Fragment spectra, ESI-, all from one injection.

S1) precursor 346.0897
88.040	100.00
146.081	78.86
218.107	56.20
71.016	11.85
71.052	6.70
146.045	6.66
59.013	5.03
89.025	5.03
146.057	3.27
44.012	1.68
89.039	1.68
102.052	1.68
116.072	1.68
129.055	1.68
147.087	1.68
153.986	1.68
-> The ion is C11H21ClNO9-. Another ion of the same compound would help confirm this. Confidence 0.91. Observed at 4.4 min.
Peaks:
- m/z 146.081 C6H12NO3-
- m/z 146.045 C5H8NO4-
- m/z 89.025 C3H5O3-
- m/z 88.040 C3H6NO2-
- m/z 71.016 C3H3O2-
- m/z 59.013 C2H3O2-

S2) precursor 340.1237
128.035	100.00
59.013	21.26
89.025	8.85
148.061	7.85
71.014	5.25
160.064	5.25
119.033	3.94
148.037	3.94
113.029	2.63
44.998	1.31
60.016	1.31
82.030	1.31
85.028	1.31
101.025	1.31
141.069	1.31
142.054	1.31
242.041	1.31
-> The ion is C12H22NO10-. Confidence 0.90. Observed at 4.7 min.
Peaks:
- m/z 148.061 C5H10NO4-
- m/z 128.035 C5H6NO3-
- m/z 89.025 C3H5O3-
- m/z 71.014 C3H3O2-
- m/z 59.013 C2H3O2-
Ranked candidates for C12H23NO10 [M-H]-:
- Trehalosamine, NC1C(OC2OC(CO)C(O)C(O)C2O)OC(CO)C(O)C1O (0.06)
- NC(C=O)C(OC1OC(CO)C(O)C(O)C1O)C(O)C(O)CO (0.05)
- none of these (0.89)

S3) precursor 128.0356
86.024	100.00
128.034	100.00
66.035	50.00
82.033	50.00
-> The ion is C5H6NO3-. Confidence 0.98. Observed at 4.7 min.
Peaks:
- m/z 128.034 C5H6NO3- precursor
- m/z 86.024 C3H4NO2-
- m/z 66.035 C4H4N-

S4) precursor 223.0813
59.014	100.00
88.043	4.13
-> The ion is C8H15O7-. Confidence 1.00. Observed at 5.6 min.
Peaks:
- m/z 59.014 C2H3O2-
Ranked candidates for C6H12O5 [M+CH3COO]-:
- Rhamnose, CC1OC(O)C(O)C(O)C1O (0.48)
- 1,5-anhydro-glucitol, OCC1OCC(O)C(O)C1O (0.08)
- none of these (0.44)

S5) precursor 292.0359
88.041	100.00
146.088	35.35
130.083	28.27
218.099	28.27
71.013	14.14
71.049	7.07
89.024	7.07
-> The ion is C8H16Cl2NO6-. Another ion of the same compound would help confirm this. Confidence 0.98. Observed at 4.5 min.
Peaks:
- m/z 89.024 C3H5O3-
- m/z 88.041 C3H6NO2-
- m/z 71.049 C4H7O-
- m/z 71.013 C3H3O2-

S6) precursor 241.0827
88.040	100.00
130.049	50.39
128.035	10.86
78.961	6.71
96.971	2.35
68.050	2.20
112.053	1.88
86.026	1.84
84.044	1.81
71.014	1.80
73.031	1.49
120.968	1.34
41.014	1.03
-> Formula only (level 4): ion C10H13N2O5-; adduct uncertain. Observed at 5.5 min.
Peaks:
- m/z 130.049 C5H8NO3-
- m/z 128.035 C5H6NO3-
- m/z 88.040 C3H6NO2-

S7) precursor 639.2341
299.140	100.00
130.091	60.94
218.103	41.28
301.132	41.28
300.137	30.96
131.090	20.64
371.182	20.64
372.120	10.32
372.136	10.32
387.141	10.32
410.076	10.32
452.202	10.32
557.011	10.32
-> Formula only (level 4): C34H38F2N2O6S, [M-H]-. Observed at 4.4 min.
Peaks:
- m/z 131.090 C7H15S-

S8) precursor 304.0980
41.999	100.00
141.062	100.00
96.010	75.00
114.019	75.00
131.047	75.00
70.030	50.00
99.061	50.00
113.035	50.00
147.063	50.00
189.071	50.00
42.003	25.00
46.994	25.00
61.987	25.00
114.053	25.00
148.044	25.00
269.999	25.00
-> The ion is C11H18N3O5S-. Confidence 1.00. Observed at 4.5 min.
Peaks:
- m/z 189.071 C7H13N2O2S-
- m/z 148.044 C5H10NO2S-
- m/z 131.047 C4H7N2O3-
- m/z 114.019 C4H4NO3-
- m/z 113.035 C4H5N2O2-
- m/z 96.010 C4H2NO2-
- m/z 70.030 C3H4NO-
- m/z 41.999 CNO-

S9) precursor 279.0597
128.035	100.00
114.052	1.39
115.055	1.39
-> The ion is C10H12N2NaO6-. Another ion of the same compound would help confirm this. Confidence 0.95. Observed at 5.1 min.
Peaks:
- m/z 128.035 C5H6NO3-

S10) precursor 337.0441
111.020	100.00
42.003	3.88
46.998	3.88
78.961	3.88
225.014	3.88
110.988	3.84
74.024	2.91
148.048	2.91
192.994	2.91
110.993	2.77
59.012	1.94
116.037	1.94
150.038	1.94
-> The ion is C10H14N2O9P-. Confidence 0.91. Observed at 4.6 min.
Ranked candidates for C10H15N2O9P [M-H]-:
- COC1C(O)C(COP(=O)(O)O)OC1n1ccc(=O)[nH]c1=O (0.12)
- none of these (0.88)

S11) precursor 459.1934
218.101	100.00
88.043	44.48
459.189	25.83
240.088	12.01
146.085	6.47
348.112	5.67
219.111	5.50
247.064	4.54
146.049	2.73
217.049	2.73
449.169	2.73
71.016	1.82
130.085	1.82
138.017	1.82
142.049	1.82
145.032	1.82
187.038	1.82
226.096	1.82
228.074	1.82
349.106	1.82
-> The ion is C18H32N2NaO10-. Another ion of the same compound would help confirm this. Confidence 0.96. Observed at 4.5 min.
Peaks:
- m/z 240.088 C11H14NO5-
- m/z 219.111 C10H16N2NaO2-

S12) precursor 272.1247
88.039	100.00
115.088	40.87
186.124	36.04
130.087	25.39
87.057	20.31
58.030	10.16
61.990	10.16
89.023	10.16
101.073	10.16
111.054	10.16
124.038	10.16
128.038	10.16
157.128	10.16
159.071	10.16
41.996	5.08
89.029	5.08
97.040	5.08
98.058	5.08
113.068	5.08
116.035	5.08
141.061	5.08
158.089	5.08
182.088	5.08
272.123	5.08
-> The ion is C11H18N3O5-. Confidence 0.98. Observed at 4.7 min.
Peaks:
- m/z 272.123 C11H18N3O5- precursor
- m/z 186.124 C8H16N3O2-
- m/z 130.087 C6H12NO2-
- m/z 116.035 C4H6NO3-
- m/z 115.088 C5H11N2O-
- m/z 101.073 C4H9N2O-
- m/z 97.040 C4H5N2O-
- m/z 88.039 C3H6NO2-
- m/z 87.057 C3H7N2O-
- m/z 58.030 C2H4NO-

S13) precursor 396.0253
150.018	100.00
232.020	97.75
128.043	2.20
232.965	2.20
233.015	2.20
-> Level 4: C16H9F3N3O4S-. Observed at 5.1 min.

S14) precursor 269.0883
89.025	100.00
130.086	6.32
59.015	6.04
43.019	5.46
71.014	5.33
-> The ion is C9H17O9-. Confidence 0.99. Observed at 4.2 min.
Peaks:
- m/z 89.025 C3H5O3-
- m/z 71.014 C3H3O2-
- m/z 59.015 C2H3O2-
- m/z 43.019 C2H3O-

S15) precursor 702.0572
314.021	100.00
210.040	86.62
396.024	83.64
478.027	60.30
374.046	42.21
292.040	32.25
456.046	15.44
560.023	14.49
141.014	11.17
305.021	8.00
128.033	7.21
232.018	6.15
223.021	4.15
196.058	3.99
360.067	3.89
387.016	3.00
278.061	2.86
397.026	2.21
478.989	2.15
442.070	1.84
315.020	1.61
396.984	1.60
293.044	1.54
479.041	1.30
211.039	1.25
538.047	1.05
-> C20H23F3NO23- fits the precursor and fragments; [M-H]- of C20H24F3NO23. Structure not assigned. Observed at 5.1 min.
Peaks:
- m/z 128.033 C3H5F3NO-

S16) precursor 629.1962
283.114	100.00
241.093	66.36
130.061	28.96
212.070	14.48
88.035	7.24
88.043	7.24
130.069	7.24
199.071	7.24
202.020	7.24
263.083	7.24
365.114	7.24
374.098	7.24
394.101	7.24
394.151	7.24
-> Ion C32H32F3N2O6S-; neutral C32H33F3N2O6S, RDBE 16; structure open. Observed at 5.6 min.

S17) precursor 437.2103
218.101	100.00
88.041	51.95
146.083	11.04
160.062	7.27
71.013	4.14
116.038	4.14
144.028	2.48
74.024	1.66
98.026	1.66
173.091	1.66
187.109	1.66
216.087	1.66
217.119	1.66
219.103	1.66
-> The ion is C18H33N2O10-. Class: Organooxygen compounds. Confidence 1.00. Observed at 4.5 min.
Peaks:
- m/z 218.101 C9H16NO5-
- m/z 160.062 C6H10NO4-
- m/z 146.083 C6H12NO3-
- m/z 88.041 C3H6NO2-
- m/z 71.013 C3H3O2-

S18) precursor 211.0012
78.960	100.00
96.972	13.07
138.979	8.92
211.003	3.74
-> C5H8O7P-; most likely C5H9O7P as [M-H]-. No structure assigned. Confidence 0.98. Observed at 5.5 min.
Peaks:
- m/z 211.003 C5H8O7P- precursor
- m/z 138.979 C2H4O5P-
- m/z 78.960 O3P-

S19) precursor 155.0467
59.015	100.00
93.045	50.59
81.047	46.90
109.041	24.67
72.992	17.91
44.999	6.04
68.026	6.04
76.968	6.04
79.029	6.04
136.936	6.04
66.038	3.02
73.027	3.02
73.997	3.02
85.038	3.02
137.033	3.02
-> The ion is C6H7N2O3-. Class: Azoles. Confidence 1.00. Observed at 5.6 min.
Peaks:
- m/z 109.041 C5H5N2O-
- m/z 93.045 C5H5N2-
- m/z 81.047 C4H5N2-
- m/z 79.029 C4H3N2-
- m/z 72.992 C2HO3-
- m/z 59.015 C2H3O2-
- m/z 44.999 CHO2-

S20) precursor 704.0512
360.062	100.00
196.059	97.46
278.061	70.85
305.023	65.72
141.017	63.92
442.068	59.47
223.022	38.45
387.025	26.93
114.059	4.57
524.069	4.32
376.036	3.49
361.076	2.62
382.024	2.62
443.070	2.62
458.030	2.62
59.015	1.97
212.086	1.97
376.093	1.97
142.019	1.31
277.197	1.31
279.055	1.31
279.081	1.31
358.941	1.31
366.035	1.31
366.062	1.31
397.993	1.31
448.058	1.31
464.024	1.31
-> Level 4: C18H22F3N3O23 | [M-H]-. Observed at 5.0 min.

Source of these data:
Source: Homo sapiens
Acquired on: ABI Sciex 6600 TripleTOF
This injection: material: Cultured cells; genotype: circLARP2 knockout; strain: PLC/PRF/5 (PLC) hepatocellular carcinoma cell line; chromatography: HILIC; ACQUITY UPLC BEH Amide (100 x 2.1mm,1.7um)
Title: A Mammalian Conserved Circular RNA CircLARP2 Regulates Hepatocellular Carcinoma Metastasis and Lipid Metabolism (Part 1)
